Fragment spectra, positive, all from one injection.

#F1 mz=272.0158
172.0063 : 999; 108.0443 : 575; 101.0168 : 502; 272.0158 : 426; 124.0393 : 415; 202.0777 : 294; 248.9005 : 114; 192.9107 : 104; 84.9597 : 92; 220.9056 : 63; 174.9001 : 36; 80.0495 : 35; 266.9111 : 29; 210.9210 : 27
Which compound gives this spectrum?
Ion C9H10N3O3S2+, likely [M+H]+ of C9H9N3O3S2; structure open. (p = 0.96). Retention 166 s.
Fragment ions: m/z 101.0168 C3H5N2S+ | m/z 108.0443 C6H6NO+ | m/z 124.0393 C6H6NO2+ | m/z 172.0063 C6H6NO3S+ | m/z 272.0158 C9H10N3O3S2+ precursor
Structure candidates for C9H9N3O3S2 [M+H]+, most likely first: Nc1ccc(S(=O)(=O)Nc2nccs2)cc1O (in silico) (13%) | 4-(hydroxyamino)-N-(1,3-thiazol-2-yl)benzenesulfonamide, O=S(=O)(Nc1nccs1)c1ccc(NO)cc1 (4%) | 3-amino-4-hydroxy-N-(1,3-thiazol-2-yl)benzenesulfonamide, Nc1cc(S(=O)(=O)Nc2nccs2)ccc1O (4%) | none of these (79%)

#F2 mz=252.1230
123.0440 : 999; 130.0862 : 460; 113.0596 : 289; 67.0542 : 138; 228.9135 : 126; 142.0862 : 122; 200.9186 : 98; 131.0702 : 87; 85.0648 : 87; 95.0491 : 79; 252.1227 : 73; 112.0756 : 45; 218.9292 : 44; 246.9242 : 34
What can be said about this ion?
Ion C13H18NO4+, likely [M+H]+ of C13H17NO4; structure open. (p = 0.97). Retention 176 s.
Fragment ions: m/z 67.0542 C5H7+ | m/z 85.0648 C5H9O+ | m/z 95.0491 C6H7O+ | m/z 112.0756 C6H10NO+ | m/z 113.0596 C6H9O2+ | m/z 130.0862 C6H12NO2+ | m/z 131.0702 C6H11O3+ | m/z 142.0862 C7H12NO2+ | m/z 252.1227 C13H18NO4+ precursor

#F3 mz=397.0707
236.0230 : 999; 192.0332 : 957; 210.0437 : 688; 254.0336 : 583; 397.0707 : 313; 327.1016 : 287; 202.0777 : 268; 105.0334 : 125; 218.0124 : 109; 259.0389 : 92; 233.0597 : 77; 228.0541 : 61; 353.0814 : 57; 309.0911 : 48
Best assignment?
No confident match or formula. Retention 194 s.

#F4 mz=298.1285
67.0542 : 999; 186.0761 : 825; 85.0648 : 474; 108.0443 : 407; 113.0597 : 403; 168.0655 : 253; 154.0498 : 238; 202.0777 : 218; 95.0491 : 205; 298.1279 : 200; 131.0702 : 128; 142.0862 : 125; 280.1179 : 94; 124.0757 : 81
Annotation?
The ion is C14H20NO6+. (p = 1.00). Retention 198 s.
Fragment ions: m/z 67.0542 C5H7+ | m/z 85.0648 C5H9O+ | m/z 95.0491 C6H7O+ | m/z 108.0443 C6H6NO+ | m/z 113.0597 C6H9O2+ | m/z 124.0757 C7H10NO+ | m/z 131.0702 C6H11O3+ | m/z 142.0862 C7H12NO2+ | m/z 154.0498 C7H8NO3+ | m/z 168.0655 C8H10NO3+ | m/z 186.0761 C8H12NO4+ | m/z 280.1179 C14H18NO5+ | m/z 298.1279 C14H20NO6+ precursor

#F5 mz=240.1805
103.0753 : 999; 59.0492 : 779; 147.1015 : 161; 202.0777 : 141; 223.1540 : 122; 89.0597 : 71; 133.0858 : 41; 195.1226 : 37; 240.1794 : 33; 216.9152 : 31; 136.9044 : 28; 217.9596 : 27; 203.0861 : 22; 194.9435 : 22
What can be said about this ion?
Tetraglyme, COCCOCCOCCOCCOC; C10H22O5, [M+NH4]+. No standard was run. Likely class: Organooxygen compounds. (p = 0.98). Retention 205 s.
Fragment ions: m/z 59.0492 C3H7O+ | m/z 89.0597 C4H9O2+ | m/z 103.0753 C5H11O2+ | m/z 147.1015 C7H15O3+ | m/z 223.1540 C10H23O5+ | m/z 240.1794 C10H26NO5+ precursor
Structure candidates for C10H22O5 [M+NH4]+, most likely first: Tetraglyme, COCCOCCOCCOCCOC (98%) | none of these (2%)

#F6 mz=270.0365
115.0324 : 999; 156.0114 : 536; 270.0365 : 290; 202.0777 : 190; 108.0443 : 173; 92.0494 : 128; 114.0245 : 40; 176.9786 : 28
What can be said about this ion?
Ion C10H12N3O2S2+, likely [M+H]+ of C10H11N3O2S2; structure open. Likely class: Benzene and substituted derivatives. (p = 0.95). Retention 212 s.
Fragment ions: m/z 92.0494 C6H6N+ | m/z 108.0443 C6H6NO+ | m/z 115.0324 C4H7N2S+ | m/z 156.0114 C6H6NO2S+ | m/z 270.0365 C10H12N3O2S2+ precursor
Structure candidates for C10H11N3O2S2 [M+H]+, most likely first: Sulfasomizole, Cc1cc(NS(=O)(=O)c2ccc(N)cc2)sn1 (22%) | Sulfamethylthiazole, Cc1csc(NS(=O)(=O)c2ccc(N)cc2)n1 (9%) | 4-amino-N-(5-methyl-1,3-thiazol-2-yl)benzenesulfonamide, Cc1cnc(NS(=O)(=O)c2ccc(N)cc2)s1 (4%) | none of these (65%)

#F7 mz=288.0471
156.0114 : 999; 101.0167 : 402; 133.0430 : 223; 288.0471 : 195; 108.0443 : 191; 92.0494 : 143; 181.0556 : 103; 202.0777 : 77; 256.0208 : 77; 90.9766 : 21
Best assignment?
Ion C10H14N3O3S2+, likely [M+H]+ of C10H13N3O3S2; structure open. Likely class: Benzene and substituted derivatives. (p = 0.98). Retention 214 s.
Fragment ions: m/z 92.0494 C6H6N+ | m/z 101.0167 C3H5N2S+ | m/z 108.0443 C6H6NO+ | m/z 133.0430 C4H9N2OS+ | m/z 156.0114 C6H6NO2S+ | m/z 181.0556 C9H11NOS+• | m/z 256.0208 C9H10N3O2S2+ | m/z 288.0471 C10H14N3O3S2+ precursor

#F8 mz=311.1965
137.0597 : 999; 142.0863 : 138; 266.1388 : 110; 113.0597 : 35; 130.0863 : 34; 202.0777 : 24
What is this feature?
Ion C16H27N2O4+, likely [M+NH4]+ of C16H23NO4; structure open. (p = 0.72). Retention 219 s.
Fragment ions: m/z 137.0597 C8H9O2+ | m/z 142.0863 C7H12NO2+ | m/z 266.1388 C14H20NO4+

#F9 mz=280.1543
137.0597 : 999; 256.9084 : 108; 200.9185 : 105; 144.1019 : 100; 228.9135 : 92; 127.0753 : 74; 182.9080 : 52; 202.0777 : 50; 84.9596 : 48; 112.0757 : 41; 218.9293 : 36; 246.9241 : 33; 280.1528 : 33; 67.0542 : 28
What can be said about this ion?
The ion is C15H22NO4+. (p = 0.96). Retention 251 s.
Fragment ions: m/z 112.0757 C6H10NO+ | m/z 127.0753 C7H11O2+ | m/z 137.0597 C8H9O2+ | m/z 144.1019 C7H14NO2+ | m/z 280.1528 C15H22NO4+ precursor

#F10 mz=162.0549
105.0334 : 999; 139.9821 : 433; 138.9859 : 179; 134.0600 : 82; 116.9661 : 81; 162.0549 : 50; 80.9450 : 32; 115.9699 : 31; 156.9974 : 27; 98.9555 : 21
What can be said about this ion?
The ion is C9H8NO2+. (p = 0.93). Retention 253 s.
Fragment ions: m/z 105.0334 C7H5O+ | m/z 134.0600 C8H8NO+ | m/z 162.0549 C9H8NO2+ precursor
Structure candidates, most likely first: Hippuric acid, O=C(O)CNC(=O)c1ccccc1 as [M+H-H2O]+ (43%) | 2-phenyloxazol-5(4H)-one, O=C1CN=C(c2ccccc2)O1 as [M+H]+ (6%) | none of these (51%)

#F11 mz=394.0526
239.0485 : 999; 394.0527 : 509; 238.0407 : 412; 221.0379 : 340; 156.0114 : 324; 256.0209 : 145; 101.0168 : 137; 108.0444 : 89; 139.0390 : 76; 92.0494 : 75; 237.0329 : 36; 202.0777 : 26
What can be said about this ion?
Ion C16H16N3O5S2+; neutral C16H15N3O5S2, RDBE 11; structure open. Retention 267 s.
Fragment ions: m/z 92.0494 C6H6N+ | m/z 101.0168 C3H5N2S+ | m/z 108.0444 C6H6NO+ | m/z 139.0390 C7H7O3+ | m/z 156.0114 C6H6NO2S+ | m/z 221.0379 C10H9N2O2S+ | m/z 238.0407 C10H10N2O3S+• | m/z 239.0485 C10H11N2O3S+ | m/z 256.0209 C9H10N3O2S2+ | m/z 394.0527 C16H16N3O5S2+ precursor

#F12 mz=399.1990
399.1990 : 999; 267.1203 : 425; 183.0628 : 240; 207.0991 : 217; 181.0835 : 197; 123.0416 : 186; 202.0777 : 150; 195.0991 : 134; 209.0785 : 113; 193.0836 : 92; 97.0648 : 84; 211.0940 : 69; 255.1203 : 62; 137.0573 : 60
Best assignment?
Ion C18H32NaO8+, likely [M+Na]+ of C18H32O8; structure open. (p = 0.91). Retention 296 s.
Fragment ions: m/z 97.0648 C6H9O+ | m/z 137.0573 C6H10NaO2+ | m/z 181.0835 C8H14NaO3+ | m/z 183.0628 C7H12NaO4+ | m/z 193.0836 C9H14NaO3+ | m/z 195.0991 C9H16NaO3+ | m/z 207.0991 C10H16NaO3+ | m/z 209.0785 C9H14NaO4+ | m/z 211.0940 C9H16NaO4+ | m/z 255.1203 C11H20NaO5+ | m/z 267.1203 C12H20NaO5+ | m/z 399.1990 C18H32NaO8+ precursor

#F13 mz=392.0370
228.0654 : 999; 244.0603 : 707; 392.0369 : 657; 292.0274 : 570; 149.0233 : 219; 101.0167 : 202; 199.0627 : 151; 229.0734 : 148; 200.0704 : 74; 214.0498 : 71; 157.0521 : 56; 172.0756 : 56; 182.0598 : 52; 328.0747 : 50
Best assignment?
Ion C16H14N3O5S2+, likely [M+H]+ of C16H13N3O5S2; structure open. Likely class: Benzene and substituted derivatives. (p = 0.94). Retention 312 s.
Fragment ions: m/z 101.0167 C3H5N2S+ | m/z 149.0233 C8H5O3+ | m/z 172.0756 C11H10NO+ | m/z 228.0654 C13H10NO3+ | m/z 229.0734 C13H11NO3+• | m/z 244.0603 C13H10NO4+ | m/z 292.0274 C13H10NO5S+ | m/z 328.0747 C16H14N3O3S+ | m/z 392.0369 C16H14N3O5S2+ precursor

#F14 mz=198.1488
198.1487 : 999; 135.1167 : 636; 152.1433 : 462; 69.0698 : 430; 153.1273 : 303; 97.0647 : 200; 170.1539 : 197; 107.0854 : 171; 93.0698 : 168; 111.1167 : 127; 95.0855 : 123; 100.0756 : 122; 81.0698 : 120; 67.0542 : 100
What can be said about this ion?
The ion is C11H20NO2+. (p = 1.00). Retention 321 s.
Fragment ions: m/z 67.0542 C5H7+ | m/z 69.0698 C5H9+ | m/z 81.0698 C6H9+ | m/z 93.0698 C7H9+ | m/z 95.0855 C7H11+ | m/z 97.0647 C6H9O+ | m/z 100.0756 C5H10NO+ | m/z 107.0854 C8H11+ | m/z 111.1167 C8H15+ | m/z 135.1167 C10H15+ | m/z 152.1433 C10H18N+ | m/z 153.1273 C10H17O+ | m/z 170.1539 C10H20NO+ | m/z 198.1487 C11H20NO2+ precursor

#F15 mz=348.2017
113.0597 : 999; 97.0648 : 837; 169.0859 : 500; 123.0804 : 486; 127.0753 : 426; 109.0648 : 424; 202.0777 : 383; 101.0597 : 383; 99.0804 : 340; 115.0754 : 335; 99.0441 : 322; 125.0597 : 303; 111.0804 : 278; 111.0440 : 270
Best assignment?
Ion C16H30NO7+, likely [M+NH4]+ of C16H26O7; structure open. (p = 0.91). Retention 328 s.
Fragment ions: m/z 97.0648 C6H9O+ | m/z 99.0441 C5H7O2+ | m/z 99.0804 C6H11O+ | m/z 101.0597 C5H9O2+ | m/z 109.0648 C7H9O+ | m/z 111.0440 C6H7O2+ | m/z 111.0804 C7H11O+ | m/z 113.0597 C6H9O2+ | m/z 115.0754 C6H11O2+ | m/z 125.0597 C7H9O2+ | m/z 127.0753 C7H11O2+ | m/z 169.0859 C9H13O3+

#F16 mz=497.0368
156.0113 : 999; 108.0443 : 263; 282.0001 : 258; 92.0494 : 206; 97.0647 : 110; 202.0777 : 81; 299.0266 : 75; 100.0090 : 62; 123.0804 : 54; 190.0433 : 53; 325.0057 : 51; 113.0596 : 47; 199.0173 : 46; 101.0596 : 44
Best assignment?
Ion C17H17N6O6S3+, likely [M+H]+ of C17H16N6O6S3; structure open. Likely class: Benzene and substituted derivatives. (p = 0.95). Retention 336 s.
Fragment ions: m/z 92.0494 C6H6N+ | m/z 97.0647 C6H9O+ | m/z 101.0596 C5H9O2+ | m/z 108.0443 C6H6NO+ | m/z 113.0596 C6H9O2+ | m/z 156.0113 C6H6NO2S+ | m/z 190.0433 C9H8N3S+ | m/z 299.0266 C10H11N4O3S2+

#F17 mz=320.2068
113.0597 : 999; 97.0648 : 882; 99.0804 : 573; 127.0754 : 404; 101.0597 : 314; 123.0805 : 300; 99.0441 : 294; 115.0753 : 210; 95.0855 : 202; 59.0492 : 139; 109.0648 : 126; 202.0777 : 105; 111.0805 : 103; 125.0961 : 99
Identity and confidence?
Ion C15H30NO6+, likely [M+NH4]+ of C15H26O6; structure open. (p = 0.98). Retention 337 s.
Fragment ions: m/z 59.0492 C3H7O+ | m/z 95.0855 C7H11+ | m/z 97.0648 C6H9O+ | m/z 99.0441 C5H7O2+ | m/z 99.0804 C6H11O+ | m/z 101.0597 C5H9O2+ | m/z 109.0648 C7H9O+ | m/z 111.0805 C7H11O+ | m/z 113.0597 C6H9O2+ | m/z 115.0753 C6H11O2+ | m/z 127.0754 C7H11O2+
Structure candidates for C15H26O6 [M+NH4]+, most likely first: CC1(C)OCC(C2OC(C)(C)OC2C2COC(C)(C)O2)O1 (11%) | none of these (89%)

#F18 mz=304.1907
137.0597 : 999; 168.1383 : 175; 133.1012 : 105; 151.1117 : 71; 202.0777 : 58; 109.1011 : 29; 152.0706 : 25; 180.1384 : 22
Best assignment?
Level 3: related to the [M+H-H2O]+ ion of 3-hydroxydecanoyl dopamine, CCCCCCCC(O)CC(=O)NCCc1ccc(O)c(O)c1, with -H2 (-2.0157 Da). Ion formula C18H26NO3+. The formula is firmer than the structure. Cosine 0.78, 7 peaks. Retention 340 s.
Fragment ions: m/z 109.1011 C8H13+ | m/z 133.1012 C10H13+ | m/z 137.0597 C8H9O2+ | m/z 151.1117 C10H15O+ | m/z 152.0706 C8H10NO2+ | m/z 168.1383 C10H18NO+

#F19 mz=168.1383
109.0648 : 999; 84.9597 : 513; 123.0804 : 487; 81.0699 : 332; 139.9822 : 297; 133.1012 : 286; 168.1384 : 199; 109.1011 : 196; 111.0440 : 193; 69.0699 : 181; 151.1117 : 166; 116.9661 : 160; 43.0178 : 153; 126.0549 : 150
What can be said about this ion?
The ion is C10H18NO+. (p = 1.00). Retention 340 s.
Fragment ions: m/z 43.0178 C2H3O+ | m/z 69.0699 C5H9+ | m/z 81.0699 C6H9+ | m/z 109.0648 C7H9O+ | m/z 109.1011 C8H13+ | m/z 133.1012 C10H13+ | m/z 151.1117 C10H15O+ | m/z 168.1384 C10H18NO+ precursor
Structure candidates, most likely first: Carvone, C=C(C)C1CC=C(C)C(=O)C1 as [M+NH4]+ (9%) | 3,7-dimethylocta-2,6-dienamide, CC(C)=CCCC(C)=CC(N)=O as [M+H]+ (3%) | none of these (88%)

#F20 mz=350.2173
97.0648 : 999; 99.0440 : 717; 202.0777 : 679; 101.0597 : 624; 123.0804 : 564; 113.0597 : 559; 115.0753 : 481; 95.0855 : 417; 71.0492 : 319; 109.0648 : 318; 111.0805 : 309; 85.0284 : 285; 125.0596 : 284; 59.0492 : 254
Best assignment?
Ion C16H32NO7+, likely [M+NH4]+ of C16H28O7; structure open. (p = 0.93). Retention 352 s.
Fragment ions: m/z 59.0492 C3H7O+ | m/z 71.0492 C4H7O+ | m/z 85.0284 C4H5O2+ | m/z 95.0855 C7H11+ | m/z 97.0648 C6H9O+ | m/z 99.0440 C5H7O2+ | m/z 101.0597 C5H9O2+ | m/z 109.0648 C7H9O+ | m/z 111.0805 C7H11O+ | m/z 113.0597 C6H9O2+ | m/z 115.0753 C6H11O2+ | m/z 125.0596 C7H9O2+

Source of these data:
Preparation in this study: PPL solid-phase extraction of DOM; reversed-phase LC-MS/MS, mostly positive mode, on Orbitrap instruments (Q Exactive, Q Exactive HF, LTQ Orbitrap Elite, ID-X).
This injection: run type: pooled QC; method: laboratory 19
Title: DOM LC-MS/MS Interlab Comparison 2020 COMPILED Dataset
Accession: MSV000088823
